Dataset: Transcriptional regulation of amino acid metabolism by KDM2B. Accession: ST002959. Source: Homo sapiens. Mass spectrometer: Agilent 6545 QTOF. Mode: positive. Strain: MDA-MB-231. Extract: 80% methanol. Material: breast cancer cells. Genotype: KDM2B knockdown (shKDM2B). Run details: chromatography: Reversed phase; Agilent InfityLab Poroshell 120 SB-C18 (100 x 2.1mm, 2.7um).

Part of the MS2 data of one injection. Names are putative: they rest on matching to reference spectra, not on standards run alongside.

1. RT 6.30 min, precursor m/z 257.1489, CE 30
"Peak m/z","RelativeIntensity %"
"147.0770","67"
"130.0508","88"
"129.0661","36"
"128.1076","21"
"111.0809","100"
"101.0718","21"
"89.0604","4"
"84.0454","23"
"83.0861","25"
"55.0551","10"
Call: Likely formula C12H20N2O4 ([M+H]+, ion C12H21N2O4+). Class: Carboxylic acids and derivatives. (p = 0.73).
Assigned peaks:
- m/z 55.0551 C4H7+
- m/z 83.0861 C6H11+
- m/z 84.0454 C4H6NO+
- m/z 89.0604 C4H9O2+
- m/z 101.0718 C4H9N2O+
- m/z 111.0809 C7H11O+
- m/z 128.1076 C7H14NO+
- m/z 129.0661 C5H9N2O2+
- m/z 130.0508 C5H8NO3+
- m/z 147.0770 C5H11N2O3+
Chance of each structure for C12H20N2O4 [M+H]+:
- N(2)-[(2E)-3-methylhex-2-enoyl]-glutamine, CCCC(C)=CC(=O)NC(CCC(N)=O)C(=O)O (0.17)
- 5-amino-2-(hept-2-enoylamino)-5-oxopentanoic acid, CCCCC=CC(=O)NC(CCC(N)=O)C(=O)O (in silico) (0.06)
- none of these (0.77)

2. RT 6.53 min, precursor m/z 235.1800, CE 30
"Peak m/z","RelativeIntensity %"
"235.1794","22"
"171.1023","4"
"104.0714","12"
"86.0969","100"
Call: Likely formula C14H22N2O ([M+H]+, ion C14H23N2O+). (p = 0.99).
Assigned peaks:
- m/z 86.0969 C5H12N+
- m/z 235.1794 C14H23N2O+ (precursor)

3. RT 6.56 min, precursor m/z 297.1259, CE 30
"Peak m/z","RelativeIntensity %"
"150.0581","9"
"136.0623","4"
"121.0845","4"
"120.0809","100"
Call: [M+H]+, C14H20N2O3S, CSCCC(NC(=O)C(N)Cc1ccccc1)C(=O)O, H-Phe-Met-OH [level 2].
Assigned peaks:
- m/z 120.0809 C8H10N+ phenylalanine immonium
- m/z 150.0581 C5H12NO2S+ from *NC(CCSC)C(=O)O

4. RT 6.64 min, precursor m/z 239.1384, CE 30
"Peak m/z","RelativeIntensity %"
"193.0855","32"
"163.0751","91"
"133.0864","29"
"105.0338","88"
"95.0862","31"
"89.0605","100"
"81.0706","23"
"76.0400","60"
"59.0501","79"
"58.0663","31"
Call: Likely formula C12H15NO3 ([M+NH4]+, ion C12H19N2O3+). (p = 0.96).
Assigned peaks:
- m/z 58.0663 C3H8N+
- m/z 59.0501 C3H7O+
- m/z 76.0400 C2H6NO2+
- m/z 81.0706 C6H9+
- m/z 95.0862 C7H11+
- m/z 105.0338 C7H5O+
- m/z 163.0751 C10H11O2+
Chance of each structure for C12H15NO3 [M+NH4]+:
- Carbofuran, CNC(=O)Oc1cccc2c1OC(C)(C)C2 (0.35)
- none of these (0.65)

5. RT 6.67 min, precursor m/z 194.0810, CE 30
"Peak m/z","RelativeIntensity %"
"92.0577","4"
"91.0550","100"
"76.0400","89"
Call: The ion is C10H12NO3+. Class: Carboxylic acids and derivatives. (p = 1.00).
Assigned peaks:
- m/z 76.0400 C2H6NO2+
- m/z 91.0550 C7H7+

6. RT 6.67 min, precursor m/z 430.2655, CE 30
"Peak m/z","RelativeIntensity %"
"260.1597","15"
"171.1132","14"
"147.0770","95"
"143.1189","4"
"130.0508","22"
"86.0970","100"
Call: Likely formula C19H35N5O6 ([M+H]+, ion C19H36N5O6+). (p = 0.97).
Assigned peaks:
- m/z 86.0970 C5H12N+
- m/z 130.0508 C5H8NO3+
- m/z 143.1189 C7H15N2O+
- m/z 147.0770 C5H11N2O3+
- m/z 171.1132 C8H15N2O2+

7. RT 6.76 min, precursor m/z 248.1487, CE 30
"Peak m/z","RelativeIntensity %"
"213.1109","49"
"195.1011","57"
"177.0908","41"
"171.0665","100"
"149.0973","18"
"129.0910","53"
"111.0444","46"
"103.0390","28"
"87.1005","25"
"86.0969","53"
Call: The ion is C11H22NO5+. (p = 0.95).
Assigned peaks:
- m/z 103.0390 C4H7O3+
- m/z 111.0444 C6H7O2+
- m/z 129.0910 C7H13O2+
- m/z 149.0973 C10H13O+
- m/z 171.0665 C8H11O4+
- m/z 177.0908 C11H13O2+

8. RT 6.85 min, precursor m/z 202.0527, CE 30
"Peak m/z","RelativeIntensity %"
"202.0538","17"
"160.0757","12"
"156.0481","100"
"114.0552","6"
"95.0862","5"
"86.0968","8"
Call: Likely formula C8H11NO3S ([M+H]+, ion C8H12NO3S+). (p = 0.89).
Assigned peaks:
- m/z 86.0968 C5H12N+
- m/z 95.0862 C7H11+
- m/z 114.0552 C5H8NO2+
- m/z 156.0481 C7H10NOS+
- m/z 202.0538 C8H12NO3S+ (precursor)

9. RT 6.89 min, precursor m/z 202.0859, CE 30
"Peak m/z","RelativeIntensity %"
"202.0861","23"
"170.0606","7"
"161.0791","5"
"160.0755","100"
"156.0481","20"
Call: The ion is C12H12NO2+. (p = 0.99).
Assigned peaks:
- m/z 160.0755 C10H10NO+
- m/z 170.0606 C11H8NO+
- m/z 202.0861 C12H12NO2+ (precursor)

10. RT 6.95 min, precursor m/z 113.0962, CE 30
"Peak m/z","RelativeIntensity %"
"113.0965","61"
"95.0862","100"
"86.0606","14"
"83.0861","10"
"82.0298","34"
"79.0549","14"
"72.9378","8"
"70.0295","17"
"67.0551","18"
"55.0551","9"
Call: Likely formula C7H12O ([M+H]+, ion C7H13O+). (p = 0.99).
Assigned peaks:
- m/z 55.0551 C4H7+
- m/z 67.0551 C5H7+
- m/z 79.0549 C6H7+
- m/z 83.0861 C6H11+
- m/z 95.0862 C7H11+
- m/z 113.0965 C7H13O+ (precursor)
Chance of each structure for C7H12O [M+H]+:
- 2-methylcyclohexanone, CC1CCCCC1=O (0.32)
- Cyclohexanecarboxaldehyde, O=CC1CCCCC1 (0.09)
- none of these (0.59)

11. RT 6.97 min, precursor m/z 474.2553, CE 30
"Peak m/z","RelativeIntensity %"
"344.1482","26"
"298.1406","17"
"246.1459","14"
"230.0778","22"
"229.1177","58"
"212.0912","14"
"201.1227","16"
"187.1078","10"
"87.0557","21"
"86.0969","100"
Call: The ion is C20H36N5O8+. (p = 0.96).
Assigned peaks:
- m/z 86.0969 C5H12N+
- m/z 87.0557 C3H7N2O+
- m/z 187.1078 C8H15N2O3+
- m/z 212.0912 C8H12N4O3+•
- m/z 229.1177 C8H15N5O3+•
- m/z 230.0778 C8H12N3O5+
- m/z 246.1459 C10H20N3O4+
- m/z 298.1406 C13H20N3O5+

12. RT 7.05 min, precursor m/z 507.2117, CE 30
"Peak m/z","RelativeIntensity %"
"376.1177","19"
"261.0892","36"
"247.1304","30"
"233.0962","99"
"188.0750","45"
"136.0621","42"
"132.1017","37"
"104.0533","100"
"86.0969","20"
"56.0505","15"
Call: Likely formula C20H34N4O9S ([M+H]+, ion C20H35N4O9S+). Class: Polypeptides. (p = 0.95).
Assigned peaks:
- m/z 56.0505 C3H6N+
- m/z 86.0969 C5H12N+
- m/z 104.0533 C4H10NS+
- m/z 132.1017 C6H14NO2+
- m/z 188.0750 C8H14NO2S+
- m/z 247.1304 C10H19N2O5+
- m/z 376.1177 C14H22N3O7S+
Chance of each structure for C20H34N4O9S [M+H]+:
- CCC(C)C(NC(=O)C(CC(=O)O)NC(=O)C(CCC(=O)O)NC(=O)C(N)CCSC)C(=O)O (in silico) (0.05)
- CSCCC(N)C(=O)NC(CCC(=O)O)C(=O)NC(CC(=O)O)C(=O)NC(CC(C)C)C(=O)O (in silico) (0.05)
- none of these (0.90)

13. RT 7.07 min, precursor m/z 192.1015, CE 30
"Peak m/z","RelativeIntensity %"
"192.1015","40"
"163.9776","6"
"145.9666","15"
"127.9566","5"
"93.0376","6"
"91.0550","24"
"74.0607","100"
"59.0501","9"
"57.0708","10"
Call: The ion is C11H14NO2+. (p = 0.99).
Assigned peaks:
- m/z 57.0708 C4H9+
- m/z 59.0501 C3H7O+
- m/z 74.0607 C3H8NO+
- m/z 91.0550 C7H7+
- m/z 192.1015 C11H14NO2+ (precursor)

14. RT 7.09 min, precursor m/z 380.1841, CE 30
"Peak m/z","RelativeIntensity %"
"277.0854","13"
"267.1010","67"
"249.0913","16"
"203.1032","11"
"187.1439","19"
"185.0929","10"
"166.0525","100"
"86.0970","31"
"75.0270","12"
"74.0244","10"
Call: Likely formula C15H29N3O6S ([M+H]+, ion C15H30N3O6S+). Class: Polypeptides. (p = 0.99).
Assigned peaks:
- m/z 74.0244 C2H4NO2+
- m/z 75.0270 C3H7S+
- m/z 86.0970 C5H12N+
- m/z 166.0525 C11H6N2+•
- m/z 185.0929 C8H13N2O3+
- m/z 187.1439 C9H19N2O2+
- m/z 203.1032 C8H15N2O4+
- m/z 249.0913 C9H17N2O4S+
- m/z 267.1010 C9H19N2O5S+
- m/z 277.0854 C10H17N2O5S+
Chance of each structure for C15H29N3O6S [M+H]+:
- CCC(C)C(N)C(=O)NC(C(=O)NC(CCS(C)=O)C(=O)O)C(C)O (in silico) (0.09)
- CC(C)CC(N)C(=O)NC(C(=O)NC(CCS(C)=O)C(=O)O)C(C)O (in silico) (0.05)
- none of these (0.86)

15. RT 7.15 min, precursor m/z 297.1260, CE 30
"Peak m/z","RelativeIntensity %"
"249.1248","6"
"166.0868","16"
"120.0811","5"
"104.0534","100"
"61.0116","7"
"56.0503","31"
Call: Level 2: H-Met-Phe-OH | C14H20N2O3S | [M+H]+ | c1ccccc1CC(NC(=O)C(N)CCSC)C(=O)O.
Assigned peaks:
- m/z 56.0503 C3H6N+
- m/z 61.0116 C2H5S+
- m/z 104.0534 C4H10NS+ from *C(N)CCSC
- m/z 120.0811 C8H10N+ phenylalanine immonium
- m/z 166.0868 C9H12NO2+ from *NC(Cc1ccccc1)C(=O)O
- m/z 249.1248 C13H17N2O3+

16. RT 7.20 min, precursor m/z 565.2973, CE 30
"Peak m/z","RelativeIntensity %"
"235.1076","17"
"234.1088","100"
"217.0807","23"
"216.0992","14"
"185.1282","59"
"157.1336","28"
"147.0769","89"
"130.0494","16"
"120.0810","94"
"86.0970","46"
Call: Likely formula C26H40N6O8 ([M+H]+, ion C26H41N6O8+). (p = 0.96).
Assigned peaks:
- m/z 86.0970 C5H12N+
- m/z 120.0810 C8H10N+
- m/z 147.0769 C5H11N2O3+
- m/z 157.1336 C8H17N2O+
- m/z 185.1282 C9H17N2O2+
- m/z 216.0992 C8H14N3O4+
- m/z 217.0807 C6H11N5O4+•
- m/z 234.1088 C8H16N3O5+
- m/z 235.1076 C10H13N5O2+•

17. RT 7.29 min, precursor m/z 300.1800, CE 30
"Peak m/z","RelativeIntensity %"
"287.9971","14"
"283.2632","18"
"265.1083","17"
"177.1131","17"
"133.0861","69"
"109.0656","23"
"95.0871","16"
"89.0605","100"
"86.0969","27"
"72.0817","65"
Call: The ion is C15H26NO5+. (p = 1.00).
Assigned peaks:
- m/z 89.0605 C4H9O2+
- m/z 109.0656 C7H9O+
- m/z 133.0861 C6H13O3+
- m/z 177.1131 C8H17O4+

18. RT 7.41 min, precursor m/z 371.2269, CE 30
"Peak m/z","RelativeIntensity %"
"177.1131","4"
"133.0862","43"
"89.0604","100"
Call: [M+H]+ of C16H34O9: Octaethylene glycol, OCCOCCOCCOCCOCCOCCOCCOCCO. Class: Organooxygen compounds. (p = 0.91).
Assigned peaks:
- m/z 89.0604 C4H9O2+ from *CCOCCO
- m/z 133.0862 C6H13O3+ from *CCOCCOCCO
- m/z 177.1131 C8H17O4+ from *CCOCCOCCOCCO
Chance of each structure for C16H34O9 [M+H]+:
- Octaethylene glycol, OCCOCCOCCOCCOCCOCCOCCOCCO (0.91)
- none of these (0.09)

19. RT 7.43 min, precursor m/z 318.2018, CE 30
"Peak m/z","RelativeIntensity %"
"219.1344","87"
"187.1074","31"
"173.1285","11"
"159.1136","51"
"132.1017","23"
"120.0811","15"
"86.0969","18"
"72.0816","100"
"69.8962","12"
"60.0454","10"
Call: Likely formula C14H27N3O5 ([M+H]+, ion C14H28N3O5+). Class: Polypeptides. (p = 0.98).
Assigned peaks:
- m/z 60.0454 C2H6NO+
- m/z 72.0816 C4H10N+
- m/z 86.0969 C5H12N+
- m/z 120.0811 C8H10N+
- m/z 132.1017 C6H14NO2+
- m/z 159.1136 C7H15N2O2+
- m/z 173.1285 C8H17N2O2+
- m/z 187.1074 C8H15N2O3+
- m/z 219.1344 C9H19N2O4+
Chance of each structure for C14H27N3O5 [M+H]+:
- Val-Ser-Leu, CC(C)CC(NC(=O)C(CO)NC(=O)C(N)C(C)C)C(=O)O (0.30)
- Val-Ser-Ile, CCC(C)C(NC(=O)C(CO)NC(=O)C(N)C(C)C)C(=O)O (0.09)
- none of these (0.61)

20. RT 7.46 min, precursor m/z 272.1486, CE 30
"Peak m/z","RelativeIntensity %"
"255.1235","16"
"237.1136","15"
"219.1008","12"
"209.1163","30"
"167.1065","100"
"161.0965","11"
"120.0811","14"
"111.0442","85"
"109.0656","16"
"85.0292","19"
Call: Likely formula C13H18O5 ([M+NH4]+, ion C13H22NO5+). (p = 0.95).
Assigned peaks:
- m/z 85.0292 C4H5O2+
- m/z 109.0656 C7H9O+
- m/z 111.0442 C6H7O2+
- m/z 161.0965 C11H13O+
- m/z 167.1065 C10H15O2+
- m/z 237.1136 C13H17O4+
- m/z 255.1235 C13H19O5+

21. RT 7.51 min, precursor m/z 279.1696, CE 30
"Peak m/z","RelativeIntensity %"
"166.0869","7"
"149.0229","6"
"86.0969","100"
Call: Likely formula C15H22N2O3 ([M+H]+, ion C15H23N2O3+). (p = 0.99).
Assigned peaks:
- m/z 86.0969 C5H12N+
- m/z 166.0869 C9H12NO2+
Chance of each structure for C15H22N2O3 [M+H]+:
- H-Ile-Phe, CCC(C)C(N)C(=O)NC(Cc1ccccc1)C(=O)O (0.17)
- H-Leu-Phe-OH, CC(C)CC(N)C(=O)NC(Cc1ccccc1)C(=O)O (0.06)
- none of these (0.77)

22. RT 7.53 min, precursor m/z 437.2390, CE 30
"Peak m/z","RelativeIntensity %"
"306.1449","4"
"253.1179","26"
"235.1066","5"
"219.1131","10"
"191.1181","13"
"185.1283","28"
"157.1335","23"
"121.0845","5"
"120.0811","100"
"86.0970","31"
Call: Likely formula C21H32N4O6 ([M+H]+, ion C21H33N4O6+). Class: Polypeptides. (p = 0.99).
Assigned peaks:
- m/z 86.0970 C5H12N+
- m/z 120.0811 C8H10N+
- m/z 157.1335 C8H17N2O+
- m/z 185.1283 C9H17N2O2+
- m/z 191.1181 C11H15N2O+
- m/z 219.1131 C12H15N2O2+

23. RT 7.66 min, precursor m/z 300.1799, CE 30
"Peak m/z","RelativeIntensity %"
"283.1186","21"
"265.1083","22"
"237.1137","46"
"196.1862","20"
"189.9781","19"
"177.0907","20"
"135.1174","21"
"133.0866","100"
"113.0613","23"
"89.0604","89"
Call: The ion is C15H26NO5+. (p = 0.97).
Assigned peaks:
- m/z 89.0604 C4H9O2+
- m/z 133.0866 C6H13O3+
- m/z 135.1174 C10H15+
- m/z 237.1137 C13H17O4+

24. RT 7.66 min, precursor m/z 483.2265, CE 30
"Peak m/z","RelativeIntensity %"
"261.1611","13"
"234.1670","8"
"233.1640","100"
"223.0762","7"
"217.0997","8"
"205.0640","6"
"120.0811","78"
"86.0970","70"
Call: The ion is C22H35N4O6S+. Class: Polypeptides. (p = 0.99).
Assigned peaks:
- m/z 86.0970 C5H12N+
- m/z 120.0811 C8H10N+
- m/z 261.1611 C15H21N2O2+

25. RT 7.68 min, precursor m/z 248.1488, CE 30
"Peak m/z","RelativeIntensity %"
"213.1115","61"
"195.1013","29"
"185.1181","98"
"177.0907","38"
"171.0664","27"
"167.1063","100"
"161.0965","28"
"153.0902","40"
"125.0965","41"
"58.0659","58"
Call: The ion is C11H22NO5+. (p = 0.93).
Assigned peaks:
- m/z 125.0965 C8H13O+
- m/z 167.1063 C10H15O2+
- m/z 171.0664 C8H11O4+
- m/z 177.0907 C11H13O2+
- m/z 185.1181 C10H17O3+

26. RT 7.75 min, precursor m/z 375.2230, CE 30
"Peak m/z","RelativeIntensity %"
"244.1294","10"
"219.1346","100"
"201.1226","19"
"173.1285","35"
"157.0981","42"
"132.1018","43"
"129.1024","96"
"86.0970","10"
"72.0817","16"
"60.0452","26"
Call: Likely formula C16H30N4O6 ([M+H]+, ion C16H31N4O6+). Class: Polypeptides. (p = 0.99).
Assigned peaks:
- m/z 60.0452 C2H6NO+
- m/z 72.0817 C4H10N+
- m/z 86.0970 C5H12N+
- m/z 129.1024 C6H13N2O+
- m/z 132.1018 C6H14NO2+
- m/z 157.0981 C7H13N2O2+
- m/z 173.1285 C8H17N2O2+
- m/z 219.1346 C9H19N2O4+
- m/z 244.1294 C10H18N3O4+

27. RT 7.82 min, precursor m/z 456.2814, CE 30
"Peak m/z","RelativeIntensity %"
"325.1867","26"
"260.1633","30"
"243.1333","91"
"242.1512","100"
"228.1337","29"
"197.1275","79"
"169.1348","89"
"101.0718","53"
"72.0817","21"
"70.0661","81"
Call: Likely formula C21H37N5O6 ([M+H]+, ion C21H38N5O6+). (p = 0.93).
Assigned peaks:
- m/z 70.0661 C4H8N+
- m/z 72.0817 C4H10N+
- m/z 101.0718 C4H9N2O+
- m/z 169.1348 C9H17N2O+
- m/z 197.1275 C8H15N5O+•
- m/z 242.1512 C11H20N3O3+
- m/z 243.1333 C9H17N5O3+•

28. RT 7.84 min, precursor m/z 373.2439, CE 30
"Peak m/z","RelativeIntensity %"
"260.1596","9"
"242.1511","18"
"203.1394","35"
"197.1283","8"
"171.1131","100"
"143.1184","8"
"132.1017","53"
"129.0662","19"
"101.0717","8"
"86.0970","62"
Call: Likely formula C17H32N4O5 ([M+H]+, ion C17H33N4O5+). (p = 1.00).
Assigned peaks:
- m/z 86.0970 C5H12N+
- m/z 101.0717 C4H9N2O+
- m/z 129.0662 C5H9N2O2+
- m/z 132.1017 C6H14NO2+
- m/z 143.1184 C7H15N2O+
- m/z 171.1131 C8H15N2O2+
- m/z 197.1283 C10H17N2O2+
- m/z 203.1394 C9H19N2O3+
- m/z 242.1511 C11H20N3O3+

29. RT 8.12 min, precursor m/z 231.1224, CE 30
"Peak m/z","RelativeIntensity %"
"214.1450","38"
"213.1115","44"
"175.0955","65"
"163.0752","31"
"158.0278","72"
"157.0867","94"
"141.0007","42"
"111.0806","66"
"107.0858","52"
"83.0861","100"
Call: The ion is C11H19O5+. May be an in-source fragment. (p = 0.94).
Assigned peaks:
- m/z 83.0861 C6H11+
- m/z 107.0858 C8H11+
- m/z 111.0806 C7H11O+
- m/z 157.0867 C8H13O3+
- m/z 163.0752 C10H11O2+

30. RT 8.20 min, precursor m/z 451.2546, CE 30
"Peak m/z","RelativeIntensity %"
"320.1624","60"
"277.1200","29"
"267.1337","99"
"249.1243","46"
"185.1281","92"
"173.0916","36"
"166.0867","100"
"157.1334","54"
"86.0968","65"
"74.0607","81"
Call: Likely formula C22H34N4O6 ([M+H]+, ion C22H35N4O6+). (p = 1.00).
Assigned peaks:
- m/z 74.0607 C3H8NO+
- m/z 86.0968 C5H12N+
- m/z 157.1334 C8H17N2O+
- m/z 166.0867 C9H12NO2+
- m/z 249.1243 C13H17N2O3+
- m/z 277.1200 C14H17N2O4+
- m/z 320.1624 C16H22N3O4+

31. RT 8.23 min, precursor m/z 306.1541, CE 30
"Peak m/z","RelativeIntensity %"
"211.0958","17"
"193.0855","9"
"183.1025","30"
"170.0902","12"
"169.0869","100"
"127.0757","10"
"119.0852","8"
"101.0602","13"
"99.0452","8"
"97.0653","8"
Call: Likely formula C13H20O7 ([M+NH4]+, ion C13H24NO7+). (p = 0.96).
Assigned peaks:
- m/z 97.0653 C6H9O+
- m/z 99.0452 C5H7O2+
- m/z 101.0602 C5H9O2+
- m/z 119.0852 C9H11+
- m/z 127.0757 C7H11O2+
- m/z 169.0869 C9H13O3+
- m/z 183.1025 C10H15O3+

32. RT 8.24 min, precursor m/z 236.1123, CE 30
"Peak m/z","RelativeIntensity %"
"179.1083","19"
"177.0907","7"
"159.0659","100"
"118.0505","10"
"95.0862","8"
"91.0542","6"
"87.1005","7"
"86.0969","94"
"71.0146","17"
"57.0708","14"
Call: The ion is C9H18NO6+. (p = 1.00).
Assigned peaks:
- m/z 57.0708 C4H9+
- m/z 91.0542 C7H7+
- m/z 95.0862 C7H11+
- m/z 159.0659 C7H11O4+

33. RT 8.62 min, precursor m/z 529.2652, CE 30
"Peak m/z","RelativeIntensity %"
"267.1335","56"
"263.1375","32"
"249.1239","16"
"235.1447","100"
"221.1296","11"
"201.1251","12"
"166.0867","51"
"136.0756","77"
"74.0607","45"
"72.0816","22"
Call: Likely formula C27H36N4O7 ([M+H]+, ion C27H37N4O7+). (p = 0.99).
Assigned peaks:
- m/z 72.0816 C4H10N+
- m/z 74.0607 C3H8NO+
- m/z 136.0756 C8H10NO+
- m/z 166.0867 C9H12NO2+
- m/z 201.1251 C9H17N2O3+
- m/z 221.1296 C12H17N2O2+
- m/z 235.1447 C13H19N2O2+
- m/z 249.1239 C13H17N2O3+
Chance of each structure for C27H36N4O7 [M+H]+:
- CC(C)C(NC(=O)C(N)Cc1ccc(O)cc1)C(=O)NC(C(=O)NC(Cc1ccccc1)C(=O)O)C(C)O (in silico) (0.11)
- none of these (0.89)

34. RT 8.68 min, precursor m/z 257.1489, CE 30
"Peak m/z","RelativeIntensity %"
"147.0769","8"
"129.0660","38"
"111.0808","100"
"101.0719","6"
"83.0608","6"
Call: Likely formula C12H20N2O4 ([M+H]+, ion C12H21N2O4+). Class: Carboxylic acids and derivatives. (p = 0.98).
Assigned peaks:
- m/z 83.0608 C4H7N2+
- m/z 101.0719 C4H9N2O+
- m/z 111.0808 C7H11O+
- m/z 129.0660 C5H9N2O2+
- m/z 147.0769 C5H11N2O3+
Chance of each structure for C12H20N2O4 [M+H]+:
- N(2)-[(2E)-3-methylhex-2-enoyl]-glutamine, CCCC(C)=CC(=O)NC(CCC(N)=O)C(=O)O (0.17)
- none of these (0.83)

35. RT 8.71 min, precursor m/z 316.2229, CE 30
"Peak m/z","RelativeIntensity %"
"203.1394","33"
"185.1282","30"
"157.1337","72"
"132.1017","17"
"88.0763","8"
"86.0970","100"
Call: Likely formula C15H29N3O4 ([M+H]+, ion C15H30N3O4+). (p = 0.98).
Assigned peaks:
- m/z 86.0970 C5H12N+
- m/z 88.0763 C4H10NO+
- m/z 132.1017 C6H14NO2+
- m/z 157.1337 C8H17N2O+
- m/z 185.1282 C9H17N2O2+
- m/z 203.1394 C9H19N2O3+
Chance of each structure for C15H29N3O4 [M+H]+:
- Leu-Ala-Leu, CC(C)CC(N)C(=O)NC(C)C(=O)NC(CC(C)C)C(=O)O (0.13)
- none of these (0.87)

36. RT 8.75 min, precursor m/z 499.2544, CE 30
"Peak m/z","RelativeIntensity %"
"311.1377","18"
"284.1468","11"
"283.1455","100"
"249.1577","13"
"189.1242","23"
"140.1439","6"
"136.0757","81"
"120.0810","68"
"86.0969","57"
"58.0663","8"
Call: Likely formula C26H34N4O6 ([M+H]+, ion C26H35N4O6+). (p = 0.97).
Assigned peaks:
- m/z 58.0663 C3H8N+
- m/z 86.0969 C5H12N+
- m/z 120.0810 C8H10N+
- m/z 136.0757 C8H10NO+
- m/z 140.1439 C9H18N+
- m/z 189.1242 C8H17N2O3+
- m/z 283.1455 C17H19N2O2+
- m/z 311.1377 C15H21NO6+•
Chance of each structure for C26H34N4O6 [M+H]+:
- CCC(C)C(NC(=O)C(Cc1ccccc1)NC(=O)C(N)Cc1ccc(O)cc1)C(=O)NCC(=O)O (in silico) (0.15)
- none of these (0.85)

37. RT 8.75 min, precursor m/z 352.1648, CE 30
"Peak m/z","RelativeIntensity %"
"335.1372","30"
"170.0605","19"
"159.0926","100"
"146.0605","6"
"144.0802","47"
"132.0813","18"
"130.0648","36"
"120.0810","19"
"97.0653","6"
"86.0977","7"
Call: Putatively Trp-Phe (C20H21N3O3, [M+H]+): NC(Cc1c[nH]c2ccccc12)C(=O)NC(Cc1ccccc1)C(=O)O. Belongs to Organic acids and derivatives > Carboxylic acids and derivatives.
Assigned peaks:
- m/z 120.0810 C8H10N+ phenylalanine immonium
- m/z 130.0648 C9H8N+ indolylmethyl (quinolinium)
- m/z 132.0813 C9H10N+ from *Cc1c[nH]c2ccccc12
- m/z 146.0605 C9H8NO+
- m/z 159.0926 C10H11N2+ tryptophan immonium
- m/z 170.0605 C11H8NO+

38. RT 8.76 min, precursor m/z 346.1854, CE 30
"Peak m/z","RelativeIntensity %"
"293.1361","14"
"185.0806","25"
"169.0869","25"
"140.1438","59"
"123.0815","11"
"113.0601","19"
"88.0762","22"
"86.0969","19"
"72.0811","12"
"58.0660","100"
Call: The ion is C16H28NO7+. (p = 0.96).
Assigned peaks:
- m/z 113.0601 C6H9O2+
- m/z 123.0815 C8H11O+
- m/z 169.0869 C9H13O3+
- m/z 185.0806 C9H13O4+
